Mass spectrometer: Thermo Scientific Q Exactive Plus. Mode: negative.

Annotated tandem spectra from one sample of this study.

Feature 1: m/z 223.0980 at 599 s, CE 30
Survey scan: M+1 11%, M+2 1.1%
**++++, over 60%** 179.1077 [C11H15O2- (CO2 lost)]
**+++, 25 to 60%** 59.0139 [C2H3O2-]
**++, 5 to 25%** 61.9883 71.8772 86.8937 135.1184 [C10H15- (C2O4 lost)]
Which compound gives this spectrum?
Composition C12H15O4-; not identified further. (p = 1.00)

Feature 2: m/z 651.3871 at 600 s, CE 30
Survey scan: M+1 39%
**++++, over 60%** 651.3868 [C34H55N2O10- (precursor)]
**+++, 25 to 60%** 74.0248 [C2H4NO2-]
**++, 5 to 25%** 100.0405 [C4H6NO2-]
**+, up to 5%** 94.9281 112.0406 [C5H6NO2-] 129.0745 155.1134 202.0729 [C8H12NO5-] 411.3513 576.3552 [C32H50NO8- (C2H5NO2 lost)]
Best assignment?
Ion C34H55N2O10-, likely [M-H]- of C34H56N2O10; structure open. Class: Steroids and steroid derivatives. (p = 0.98).
Structure candidates for C34H56N2O10 [M-H]-, most likely first: CC(=O)NC1C(OC2CC3CC(O)CCC3(C)C3CCC4(C)C(C(C)CCC(=O)NCC(=O)O)CCC4C23)OC(CO)C(O)C1O, p=0.22 | CC(=O)NC1C(OC2CCC3(C)C(C2)CC(O)C2C3CCC3(C)C(C(C)CCC(=O)NCC(=O)O)CCC23)OC(CO)C(O)C1O, p=0.19 | CC(=O)NC1C(OC2CCC3(C)C(CCC4C3CC(O)C3(C)C(C(C)CCC(=O)NCC(=O)O)CCC43)C2)OC(CO)C(O)C1O, p=0.10 | something else, p=0.49

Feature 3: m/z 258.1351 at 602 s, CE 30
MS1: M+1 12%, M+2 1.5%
**++++, over 60%** 88.0403 [C3H6NO2-] 142.1236 [C8H16NO-] 258.1344 [C12H20NO5- (precursor)]
**+++, 25 to 60%** 143.1075 [C8H15O2-] 214.1453 [C11H20NO3- (CO2 lost)]
**++, 5 to 25%** 71.0136 [C3H3O2-] 96.9932 [C4HO3-] 114.0195 [C4H4NO3-] 115.0037 [C4H3O4-] 146.9387 240.1240 [C12H18NO4- (H2O lost)]
**+, up to 5%** 55.9297 102.9485 132.0303 [C4H6NO4-] 145.9419 221.8419
Best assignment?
Composition C12H20NO5-; not identified further. Class: Carboxylic acids and derivatives. (p = 1.00)

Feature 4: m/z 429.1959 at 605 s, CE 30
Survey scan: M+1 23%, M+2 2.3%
**++++, over 60%** 429.1956 [C21H33O7S- (precursor)]
**++, 5 to 25%** 96.9600 [HO4S-] 399.1847 [C20H31O6S- (CH2O lost)]
**+, up to 5%** 79.9573 140.0962 149.0606 229.0183 369.1728 [C19H29O5S- (C2H4O2 lost)]
Identity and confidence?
Composition C21H33O7S-; not identified further. Class: Steroids and steroid derivatives. (p = 0.98)

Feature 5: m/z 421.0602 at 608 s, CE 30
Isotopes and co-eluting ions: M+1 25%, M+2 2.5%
**++++, over 60%** 341.1032 [C19H17O6- (SO3 lost)] 421.0594 [C19H17O9S- (precursor)]
**++, 5 to 25%** 79.9574 176.0479 [C10H8O3-•]
**+, up to 5%** 80.9651 96.9600 121.0290 123.0448 [C7H7O2-] 137.0248 293.0820 311.0934 323.0887 342.1071
Identity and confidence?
Ion C19H17O9S-, likely [M-H]- of C19H18O9S; structure open. (p = 0.98)

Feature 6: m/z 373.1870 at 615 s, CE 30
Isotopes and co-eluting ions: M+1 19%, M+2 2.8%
**++++, over 60%** 373.1868 [C18H29O8- (precursor)]
**+++, 25 to 60%** 101.0243 [C4H5O3-]
**++, 5 to 25%** 209.1548 [C13H21O2-] 227.1654 [C13H23O3-] 271.1551 [C14H23O5-] 355.1765 [C18H27O7- (H2O lost)]
**+, up to 5%** 57.0345 61.9883 77.9325 101.9808 171.1025 [C9H15O3-] 228.1669 289.1640 291.7400 329.8043
Best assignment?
Composition C18H29O8-; not identified further. (p = 1.00)

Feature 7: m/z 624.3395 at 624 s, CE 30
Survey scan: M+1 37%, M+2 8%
**++++, over 60%** 624.3389 [C32H50NO11- (precursor)]
**+++, 25 to 60%** 74.0247 [C2H4NO2-]
**++, 5 to 25%** 113.0243 [C5H5O3-] 448.3066 [C26H42NO5-]
**+, up to 5%** 59.0138 [C2H3O2-] 71.0138 [C3H3O2-] 75.0086 [C2H3O3-] 85.0294 [C4H5O2-] 95.0139 [C5H3O2-] 99.0090 [C4H3O3-] 175.0250 [C6H7O6-] 193.9646 386.3093 449.3115 474.3462
Annotation?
Ion C32H50NO11-, likely [M-H]- of C32H51NO11; structure open. Class: Steroids and steroid derivatives. (p = 0.99).
Structure candidates for C32H51NO11 [M-H]-, most likely first: Glycochenodeoxycholic acid 3-glucuronide, CC(CCC(=O)NCC(=O)O)C1CCC2C3C(O)CC4CC(OC5OC(C(=O)O)C(O)C(O)C5O)CCC4(C)C3CCC12C, p=0.18 | CC(CCC(=O)NCC(=O)O)C1CCC2C3CCC4CC(OC5OC(C(=O)O)C(O)C(O)C5O)CCC4(C)C3CC(O)C12C (in silico), p=0.04 | something else, p=0.78

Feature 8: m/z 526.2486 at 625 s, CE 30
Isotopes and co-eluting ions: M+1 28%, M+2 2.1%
**++++, over 60%** 96.9600 [HO4S-] 526.2479 [C26H40NO8S- (precursor)]
**++, 5 to 25%** 74.0247 [C2H4NO2-]
**+, up to 5%** 410.2705 428.2810 508.2358
What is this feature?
Ion C26H40NO8S-, likely [M-H]- of C26H41NO8S; structure open. Class: Steroids and steroid derivatives. (p = 0.98).
Structure candidates for C26H41NO8S [M-H]-, most likely first: CC(CCC(=O)NCC(=O)O)C1CCC2C3C(O)C=C4CC(OS(=O)(=O)O)CCC4(C)C3CCC12C, p=0.24 | something else, p=0.76

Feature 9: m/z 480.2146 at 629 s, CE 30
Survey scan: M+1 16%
**++++, over 60%** 436.2239 [C25H30N3O4- (CO2 lost)]
**+++, 25 to 60%** 148.0770 [C9H10NO-] 180.0666 [C9H10NO3-]
**++, 5 to 25%** 124.0768 [C7H10NO-] 134.0612 [C8H8NO-] 243.1508 [C15H19N2O-] 245.1673 253.1345 [C16H17N2O-] 267.1497 [C17H19N2O-] 269.1655 [C17H21N2O-] 385.1994 437.2253 480.2125 [C26H30N3O6- (precursor)]
**+, up to 5%** 80.9925 106.8948 122.0977 [C8H12N-] 199.8834 374.3660
Identity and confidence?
Ion C26H30N3O6-, likely [M-H]- of C26H31N3O6; structure open. Class: Tetrapyrroles and derivatives. (p = 0.97)

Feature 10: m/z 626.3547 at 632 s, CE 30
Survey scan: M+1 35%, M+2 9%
**++++, over 60%** 626.3543 [C32H52NO11- (precursor)]
**+++, 25 to 60%** 74.0247 [C2H4NO2-]
**+, up to 5%** 52.9250 59.0138 [C2H3O2-] 71.0137 [C3H3O2-] 89.0241 101.0248 184.9621 395.2010 476.4370
Best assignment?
Composition C32H52NO11-; not identified further. Class: Steroids and steroid derivatives. (p = 0.99)

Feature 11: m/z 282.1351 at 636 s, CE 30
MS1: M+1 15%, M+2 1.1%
**++++, over 60%** 88.0403 [C3H6NO2-] 282.1347 [C14H20NO5- (precursor)]
**+++, 25 to 60%** 115.0034 [C4H3O4-] 167.1076 [C10H15O2-] 238.1450 [C13H20NO3- (CO2 lost)]
**++, 5 to 25%** 58.0298 [C2H4NO-] 67.9490 71.0137 [C3H3O2-] 114.0195 [C4H4NO3-] 132.0300 [C4H6NO4-] 166.1237 [C10H16NO-]
**+, up to 5%** 59.0140 96.9600 96.9930 166.1365 168.1116 220.1341 264.1242
Which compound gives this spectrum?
Ion C14H20NO5-, likely [M-H]- of C14H21NO5; structure open. Class: Carboxylic acids and derivatives. (p = 0.97)

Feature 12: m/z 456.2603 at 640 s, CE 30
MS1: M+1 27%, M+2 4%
**++++, over 60%** 130.0872 [C6H12NO2-] 456.2602 [C23H38NO8- (precursor)]
**+, up to 5%** 59.0137 [C2H3O2-] 71.0137 89.0244
What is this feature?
Ion formula probably C23H38NO8-. Class: Carboxylic acids and derivatives. (p = 0.68)

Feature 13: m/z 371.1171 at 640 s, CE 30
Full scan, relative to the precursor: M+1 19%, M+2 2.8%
**++++, over 60%** 371.1168 [C17H23O7S- (precursor)]
**+++, 25 to 60%** 215.0020 [C8H7O5S-]
**++, 5 to 25%** 79.9573 135.0450 [C8H7O2-] 291.1595 [C17H23O4- (SO3 lost)]
**+, up to 5%** 67.9472 67.9514 122.0373 [C7H6O2-•] 151.0400 [C8H7O3-] 216.0034 247.1703 [C16H23O2-] 307.0287 360.9224
Best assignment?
Ion C17H23O7S-, likely [M-H]- of C17H24O7S; structure open. (p = 0.97).
Structure candidates for C17H24O7S [M-H]-, most likely first: Cc1cc(OS(=O)(=O)O)cc2c1OC(C)(CCCC(C)C(=O)O)CC2 (in silico), p=0.11 | something else, p=0.89

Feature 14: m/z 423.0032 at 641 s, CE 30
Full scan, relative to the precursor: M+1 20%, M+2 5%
**++++, over 60%** 328.0225 343.0458 [C17H11O8- (SO3 lost)] 423.0024 [C17H11O11S- (precursor)]
**++, 5 to 25%** 283.0233 299.0200 344.0498
**+, up to 5%** 244.0400 271.0243 287.1192 295.2101 300.0271 327.0158 327.9827 329.0263
What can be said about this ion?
Ion C17H11O11S-, likely [M-H]- of C17H12O11S; structure open. (p = 0.98)

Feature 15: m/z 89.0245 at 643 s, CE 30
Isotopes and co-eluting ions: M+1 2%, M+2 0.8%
**++++, over 60%** 89.0243 [C3H5O3- (precursor)]
**+, up to 5%** 59.0137 [C2H3O2- (CH2O lost)] 63.0660 71.0137 [C3H3O2- (H2O lost)]
Which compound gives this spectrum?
Ion C3H5O3-, likely [M-H]- of C3H6O3; structure open. (p = 0.91).
Structure candidates for C3H6O3 [M-H]-, most likely first: Glyceraldehyde, O=CC(O)CO, p=0.18 | 2-(hydroxymethyl)oxiran-2-ol, OCC1(O)CO1, p=0.14 | 3-(hydroxymethyl)oxiran-2-ol, OCC1OC1O, p=0.13 | something else, p=0.55

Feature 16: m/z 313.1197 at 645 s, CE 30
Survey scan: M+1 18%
**++++, over 60%** 313.1192 [C17H17N2O4- (precursor)]
**++, 5 to 25%** 213.1031 [C13H13N2O-] 241.1348 [C15H17N2O- (C2O3 lost)] 251.1189 [C16H15N2O- (CH2O3 lost)] 269.1307 285.1246 [C16H17N2O3- (CO lost)]
**+, up to 5%** 59.0138 [C2H3O2-] 60.9379 121.0531 [C7H7NO-•] 122.0608 [C7H8NO-] 152.9977 160.0639 [C9H8N2O-•] 239.0828 [C14H11N2O2- (C3H6O2 lost)] 239.1193 [C15H15N2O- (C2H2O3 lost)] 241.0978 [C14H13N2O2- (C3H4O2 lost)] 269.1760 286.1280 295.0673
What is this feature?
Ion C17H17N2O4-, likely [M-H]- of C17H18N2O4; structure open. (p = 0.94).
Structure candidates for C17H18N2O4 [M-H]-, most likely first: C=CC1=C(C)C(=O)NC1=Cc1[nH]c(C=O)c(CCC(=O)O)c1C, p=0.29 | C=CC1=C(C)C(=Cc2[nH]c(C=O)c(CCC(=O)O)c2C)NC1=O, p=0.15 | something else, p=0.56

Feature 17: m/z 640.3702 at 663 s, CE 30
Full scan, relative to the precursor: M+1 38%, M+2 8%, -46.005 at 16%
**++++, over 60%** 594.3647 [C32H52NO9- (CH2O2 lost)]
**+++, 25 to 60%** 391.2853 [C24H39O4-]
**++, 5 to 25%** 66.0435 67.9533 100.0404 [C4H6NO2-] 595.3679
**+, up to 5%** 59.0138 101.0242 112.0403 202.0722 [C8H12NO5-] 392.2880
What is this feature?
Composition C33H54NO11-; not identified further. Class: Steroids and steroid derivatives. (p = 1.00)

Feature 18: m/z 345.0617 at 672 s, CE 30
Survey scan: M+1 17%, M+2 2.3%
**++++, over 60%** 287.0197 345.0615 [C17H13O8- (precursor)]
**+++, 25 to 60%** 330.0383 [C16H10O8-•]
**++, 5 to 25%** 259.0247 273.0396 [C14H9O6- (C3H4O2 lost)] 301.0357 [C15H9O7- (C2H4O lost)] 302.0434 [C15H10O7-•] 315.0139
**+, up to 5%** 215.0348 [C12H7O4-] 241.0134 243.0307 258.0172 269.0092 285.0394 286.0132 288.0233 331.0419 334.0335
What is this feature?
Level 3: C17H14O8 | [M-H]- | Quercetagetin 3,3'-dimethyl ether or isomer | COc1cc(-c2oc3cc(O)c(O)c(O)c3c(=O)c2OC)ccc1O The isomer Gossypetin 3,3'-dimethyl ether-1 (COc1cc(-c2oc3c(O)c(O)cc(O)c3c(=O)c2OC)ccc1O) fits about as well. Compound class: Phenylpropanoids and polyketides / Flavonoids.

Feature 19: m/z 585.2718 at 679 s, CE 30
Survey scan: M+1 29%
**++++, over 60%** 285.1241 [C16H17N2O3-] 541.2816 [C32H37N4O4- (CO2 lost)]
**+++, 25 to 60%** 120.0816 [C8H10N-] 253.1342 [C16H17N2O-] 585.2657 [C33H37N4O6- (precursor)]
**++, 5 to 25%** 61.9882 96.9603 122.0615 [C7H8NO-] 124.0765 [C7H10NO-] 213.1036 [C13H13N2O-] 239.1185 [C15H15N2O-] 241.1345 [C15H17N2O-] 243.1506 [C15H19N2O-] 358.1931 [C23H24N3O-] 372.2080 [C24H26N3O-] 373.2132 [C21H29N2O4-] 416.1986 [C25H26N3O3-] 542.2855
Best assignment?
Ion C33H37N4O6-, likely [M-H]- of C33H38N4O6; structure open. Class: Tetrapyrroles and derivatives. (p = 0.99).
Structure candidates for C33H38N4O6 [M-H]-, most likely first: C=CC1=C(C)C(=O)NC1=Cc1[nH]c(Cc2[nH]c(CC3NC(=O)C(C=C)=C3C)c(C)c2CCC(=O)O)c(CCC(=O)O)c1C, p=0.30 | something else, p=0.70

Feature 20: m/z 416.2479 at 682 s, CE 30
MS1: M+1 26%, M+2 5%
**++++, over 60%** 416.2473 [C21H38NO5S- (precursor)]
**+++, 25 to 60%** 329.2157 [C18H33O3S- (C3H5NO2 lost)]
**++, 5 to 25%** 86.0247 [C3H4NO2-] 171.1026 [C9H15O3-] 195.1391 [C12H19O2-] 277.2174 [C18H29O2-] 295.2277 [C18H31O3-]
**+, up to 5%** 120.0127 [C3H6NO2S-] 122.0083 142.9333 330.2198
Identity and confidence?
Ion C21H38NO5S-, likely [M-H]- of C21H39NO5S; structure open. Class: Fatty Acyls. (p = 0.99)

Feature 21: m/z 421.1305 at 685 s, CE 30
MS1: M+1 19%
**++++, over 60%** 421.1301 [C19H26NaO7S- (precursor)]
**++, 5 to 25%** 79.9574 80.9651 [HO3S-]
**+, up to 5%** 124.0882 149.8977 163.0764 [C10H11O2-] 194.8753 243.0337 [C10H11O5S-] 377.2752
Identity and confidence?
Ion C19H26NaO7S-, likely [M+Na-2H]- of C19H28O7S; structure open. Class: Benzopyrans. Another ion of the same compound would help confirm this. (p = 0.92)

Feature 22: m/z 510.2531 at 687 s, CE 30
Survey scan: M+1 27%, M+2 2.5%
**++++, over 60%** 96.9600 [HO4S-] 510.2533 [C26H40NO7S- (precursor)]
**++, 5 to 25%** 74.0247 [C2H4NO2-]
**+, up to 5%** 430.2978
What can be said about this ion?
Ion C26H40NO7S-, likely [M-H]- of C26H41NO7S; structure open. Class: Steroids and steroid derivatives. (p = 0.99).
Structure candidates for C26H41NO7S [M-H]-, most likely first: CC(CCC(=O)NCC(=O)O)C1CCC2C3CC=C4CC(OS(=O)(=O)O)CCC4(C)C3CCC12C, p=0.49 | something else, p=0.51

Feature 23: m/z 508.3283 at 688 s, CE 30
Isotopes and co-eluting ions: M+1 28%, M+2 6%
**++++, over 60%** 508.3276 [C28H46NO7- (precursor)]
**+++, 25 to 60%** 74.0247 [C2H4NO2-] 464.3013 [C26H42NO6- (C2H4O lost)]
**++, 5 to 25%** 61.9883 67.9874 465.3071
**+, up to 5%** 67.9914 96.9595 118.0507 [C4H8NO3-] 249.1071 266.9594 344.7040 402.2998
Identity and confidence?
Composition C28H46NO7-; not identified further. Class: Steroids and steroid derivatives. (p = 1.00)

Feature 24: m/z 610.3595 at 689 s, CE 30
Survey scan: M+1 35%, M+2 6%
**++++, over 60%** 610.3593 [C32H52NO10- (precursor)]
**+++, 25 to 60%** 74.0247 [C2H4NO2-]
**+, up to 5%** 59.0138 60.0551 67.9319 71.0138 101.0244 265.1686 300.8330 464.9914 469.2312
Which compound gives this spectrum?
Ion C32H52NO10-, likely [M-H]- of C32H53NO10; structure open. Class: Steroids and steroid derivatives. (p = 0.98).
Structure candidates for C32H53NO10 [M-H]-, most likely first: CC(CCC(=O)NCC(=O)O)C1CCC2C3CCC4CC(OC5OC(CO)C(O)C(O)C5O)CCC4(C)C3CC(O)C12C, p=0.29 | CC(CCC(=O)NCC(=O)O)C1CCC2C3C(O)CC4CC(OC5OC(CO)C(O)C(O)C5O)CCC4(C)C3CCC12C (in silico), p=0.07 | something else, p=0.64

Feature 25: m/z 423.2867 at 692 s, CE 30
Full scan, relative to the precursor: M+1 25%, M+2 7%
**++++, over 60%** 359.2708 [C22H35N2O2- (CH2O2 + H2O lost)]
**+++, 25 to 60%** 209.1297 [C11H17N2O2-]
**++, 5 to 25%** 95.0502 [C6H7O-] 157.0986 [C7H13N2O2-] 221.1286 [C12H17N2O2-] 245.1919 [C17H25O-] 359.2263 360.2755
**+, up to 5%** 60.0765 83.0503 275.8254 279.1774 379.2856
Best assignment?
Formula only (level 4): ion C23H39N2O5-; adduct uncertain.

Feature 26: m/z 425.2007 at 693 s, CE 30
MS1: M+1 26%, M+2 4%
**++++, over 60%** 96.9599 [HO4S-] 425.2001 [C22H33O6S- (precursor)]
Best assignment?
Ion C22H33O6S-, likely [M-H]- of C22H34O6S; structure open. (p = 0.96)

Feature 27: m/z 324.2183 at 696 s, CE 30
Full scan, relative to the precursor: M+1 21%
**++++, over 60%** 130.0871 [C6H12NO2-] 324.2184 [C18H30NO4- (precursor)]
**+, up to 5%** 79.9575 96.9598 104.9732 128.1077 182.0949 271.8410
Which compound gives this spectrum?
Ion C18H30NO4-, likely [M-H]- of C18H31NO4; structure open. (p = 0.84)

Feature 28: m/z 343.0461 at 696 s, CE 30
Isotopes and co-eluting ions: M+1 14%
**++++, over 60%** 328.0226 343.0459 [C17H11O8- (precursor)]
**++, 5 to 25%** 271.0246 283.0248 299.0197 300.0271 329.0258
**+, up to 5%** 151.0038 190.9989 243.0305 [C13H7O5-] 255.0302 327.0139
What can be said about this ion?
Level 3: related to the [M-H]- ion of 3-O-methylquercetin, COc1c(-c2ccc(O)c(O)c2)oc2cc(O)cc(O)c2c1=O, with +CO (+27.9949 Da). So [M-H]- of C17H12O8. Treat the relationship as a lead only.

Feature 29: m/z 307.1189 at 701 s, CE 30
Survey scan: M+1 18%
**++++, over 60%** 219.0664 [C12H11O4- (C4H8O2 lost)] 233.0822 [C13H13O4- (C3H6O2 lost)] 248.1053 [C14H16O4-•] 263.1284 [C15H19O4- (CO2 lost)]
**+++, 25 to 60%** 68.0948 96.9601 195.0668 [C10H11O4-] 215.0714 [C13H11O3- (C3H8O3 lost)] 218.0588 [C12H10O4-•] 292.0952 [C15H16O6-•]
**++, 5 to 25%** 79.9573 165.0197 [C8H5O4-] 187.0764 [C12H11O2-] 201.0567 216.0791 [C13H12O3-•] 230.0948 [C14H14O3-•] 245.1191 [C15H17O3- (CH2O3 lost)] 289.1066
Which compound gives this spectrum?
Composition C16H19O6-; not identified further. (p = 1.00)
